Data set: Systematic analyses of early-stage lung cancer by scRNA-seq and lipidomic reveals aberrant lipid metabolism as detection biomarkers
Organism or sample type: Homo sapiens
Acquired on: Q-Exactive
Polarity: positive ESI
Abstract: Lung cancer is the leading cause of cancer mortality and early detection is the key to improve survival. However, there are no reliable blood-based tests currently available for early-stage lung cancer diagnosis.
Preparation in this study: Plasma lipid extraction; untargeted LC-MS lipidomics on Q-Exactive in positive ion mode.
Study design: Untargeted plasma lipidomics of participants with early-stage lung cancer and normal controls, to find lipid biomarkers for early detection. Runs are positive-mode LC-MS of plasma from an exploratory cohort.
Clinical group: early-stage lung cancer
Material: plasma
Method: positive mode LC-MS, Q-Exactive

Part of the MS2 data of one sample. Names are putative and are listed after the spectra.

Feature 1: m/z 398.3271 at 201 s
strong (>30%): 85.0292 [C4H5O2+] 59.0613
medium (5-30%): 91.9332 60.0816 [C3H10N+]
Feature 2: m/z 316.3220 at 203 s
strong (>30%): 316.3212 [precursor]
medium (5-30%): 102.0922 88.0763 91.9304 106.0866
weak (<5%): 70.0657 254.2475 [C16H32NO+ loss of C3H10O] 116.0709 298.3102 [C19H40NO+ loss of H2O] 73.0290 [C3H5O2+] 59.0613 88.1130 86.0610 92.0841 205.0611 70.9090 115.0265 57.0706 [C4H9+]
Feature 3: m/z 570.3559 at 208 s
strong (>30%): 184.0738 [C5H15NO4P+]
medium (5-30%): 86.0972 [C5H12N+] 104.1076 [C5H14NO+] 570.3574 [precursor] 125.0003 [C2H6O4P+] 59.0613
weak (<5%): 60.0817 [C3H10N+]
Feature 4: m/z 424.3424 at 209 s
strong (>30%): 85.0292 [C4H5O2+] 424.3429 [precursor] 88.1128 [C5H14N+]
medium (5-30%): 60.0817 [C3H10N+] 69.0708 [C5H9+]
weak (<5%): 83.0862 [C6H11+] 144.1022 [C7H14NO2+]
Feature 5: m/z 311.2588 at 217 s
strong (>30%): 103.0759 [C5H11O2+] 159.0209 81.0707 [C6H9+] 59.0500 [C3H7O+] 95.0861 [C7H11+] 67.0550 [C5H7+] 215.0830
medium (5-30%): 69.0707 [C5H9+] 279.2325 [C18H31O2+ loss of CH4O] 209.1180 57.0708 [C4H9+] 123.1173 [C9H15+] 91.9323 83.0864 [C6H11+] 131.1069 [C7H15O2+] 87.0448 [C4H7O2+] 55.0551 [C4H7+] 237.1120 311.2573 [precursor] 109.1017 [C8H13+] 147.1171 [C11H15+] 104.0794 121.1017 [C9H13+] 85.0655 [C5H9O+] 137.1334 [C10H17+]
weak (<5%): 93.0706 [C7H9+] 91.0551 [C7H7+]
Feature 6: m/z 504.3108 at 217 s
strong (>30%): 363.2885 [C23H39O3+] 59.0613 91.9331 95.0863 [C7H11+] 89.0605
medium (5-30%): 121.0654 [C8H9O+] 81.0705 [C6H9+] 79.0552 [C6H7+] 133.0861 486.3518 67.0551 [C5H7+] 93.0705 [C7H9+] 364.2936 88.1128 [C5H14N+] 360.2099 71.0863 [C5H11+] 102.1287 [C6H16N+] 121.1013 [C9H13+] 271.8026 85.1018 [C6H13+] 67.9745 100.0881 229.7547 52.9685
Feature 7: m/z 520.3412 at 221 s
strong (>30%): 184.0736 [C5H15NO4P+] 104.1076 [C5H14NO+] 520.3406 [precursor]
medium (5-30%): 86.0971 [C5H12N+] 125.0002 [C2H6O4P+] 60.0817 [C3H10N+] 502.3300 [C26H49NO6P+ loss of H2O]
Feature 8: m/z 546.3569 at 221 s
strong (>30%): 184.0737 [C5H15NO4P+] 104.1076 [C5H14NO+] 546.3563 [precursor]
medium (5-30%): 86.0972 [C5H12N+] 125.0002 [C2H6O4P+] 60.0817 [C3H10N+] 528.3461 [C28H51NO6P+ loss of H2O]
Feature 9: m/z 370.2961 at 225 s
strong (>30%): 227.1280 [C12H19O4+] 121.0652 [C8H9O+] 71.0864 [C5H11+] 165.0913 [C10H13O2+]
medium (5-30%): 85.1020 [C6H13+] 89.0604 57.0708 [C4H9+] 133.0863 93.0707 [C7H9+] 228.1313 59.0614
weak (<5%): 139.0756 [C8H11O2+]
Feature 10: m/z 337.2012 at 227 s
strong (>30%): 149.0964 [C10H13O+] 111.0810 [C7H11O+] 81.0706 [C6H9+] 133.1015 [C10H13+] 171.1018 [C9H15O3+]
medium (5-30%): 153.0912 [C9H13O2+] 79.0550 [C6H7+] 85.0657 [C5H9O+] 127.0756 [C7H11O2+] 109.0656 [C7H9O+] 69.0342 [C4H5O+] 189.1118 [C9H17O4+] 69.0709 [C5H9+] 93.0707 [C7H9+] 57.0708 [C4H9+] 67.0551 [C5H7+] 57.0344 [C3H5O+] 55.0552 [C4H7+] 73.0293 [C3H5O2+] 95.0864 [C7H11+] 91.0551 [C7H7+] 91.9296 103.0759 [C5H11O2+] 125.0966 [C8H13O+] 111.0448 [C6H7O2+] 83.0500 [C5H7O+] 85.0292 [C4H5O2+] 83.0864 [C6H11+]
Feature 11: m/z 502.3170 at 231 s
strong (>30%): 133.1015 [C10H13+] 149.0964 [C10H13O+]
medium (5-30%): 171.1019 [C9H15O3+] 189.1125 [C9H17O4+] 91.0549 [C7H7+] 85.0655 [C5H9O+] 111.0810 153.0914 [C9H13O2+] 485.2912 [C29H41O6+ loss of NH3] 127.0758 134.1049 337.2012
weak (<5%): 81.0706 69.0707 85.0291 79.0550 [C6H7+] 57.0708
Feature 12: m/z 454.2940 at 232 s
strong (>30%): 313.2742 [C19H37O3+] 413.2663 [C19H42O7P+ loss of C2H3N]
medium (5-30%): 91.9309 59.0613 57.0708 [C4H9+] 71.0864 [C5H11+] 85.1019 [C6H13+] 95.0864 [C7H11+] 314.2781 88.1128 [C5H14N+] 81.0708 [C6H9+] 89.0605 [C4H9O2+] 414.2703 83.0864 [C6H11+]
weak (<5%): 102.1280 [C6H16N+]

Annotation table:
1 (398.3271): Composition C23H44NO4+; not identified further. Class: Fatty Acyls.
2 (316.3220): Composition C19H42NO2+; not identified further.
3 (570.3559): LPC 22:5, C30H52NO7P, [M+H]+; lysophosphatidylcholine by its class-specific fragments.
4 (424.3424): Composition C25H46NO4+; not identified further. Class: Fatty Acyls.
5 (311.2588): Composition C19H35O3+; not identified further.
Chance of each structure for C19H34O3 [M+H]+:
  S-Methoprene, COC(C)(C)CCCC(C)CC=CC(C)=CC(=O)OC(C)C: 0.11
  none of these: 0.89
6 (504.3108): LPE 20:3, C25H46NO7P, [M+H]+; lysophosphatidylethanolamine by its class-specific fragments.
7 (520.3412): [M+H]+ of LPC 18:2, C26H50NO7P (rule-based lipid annotation).
8 (546.3569): Level 3: LPC 20:3 | C28H52NO7P | [M+H]+.
9 (370.2961): Likely formula C21H36O4 ([M+NH4]+, ion C21H40NO4+). Class: Phenol ethers.
Chance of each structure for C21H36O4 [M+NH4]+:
  CCCCCCC(C)(C)c1ccc(OCCOCCOCCO)cc1: 0.29
  none of these: 0.71
10 (337.2012): Likely formula C19H28O5 ([M+H]+, ion C19H29O5+).
11 (502.3170): [M+NH4]+ of C29H40O6; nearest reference CCCc1ccc(C2OC(C(O)CO)C3OC(c4ccc(CCC)cc4)OC(CCC)C3O2)cc1, or a close isomer. Belongs to Benzenoids > Benzene and substituted derivatives.
12 (454.2940): Composition C21H45NO7P+; not identified further. Class: Glycerophospholipids.
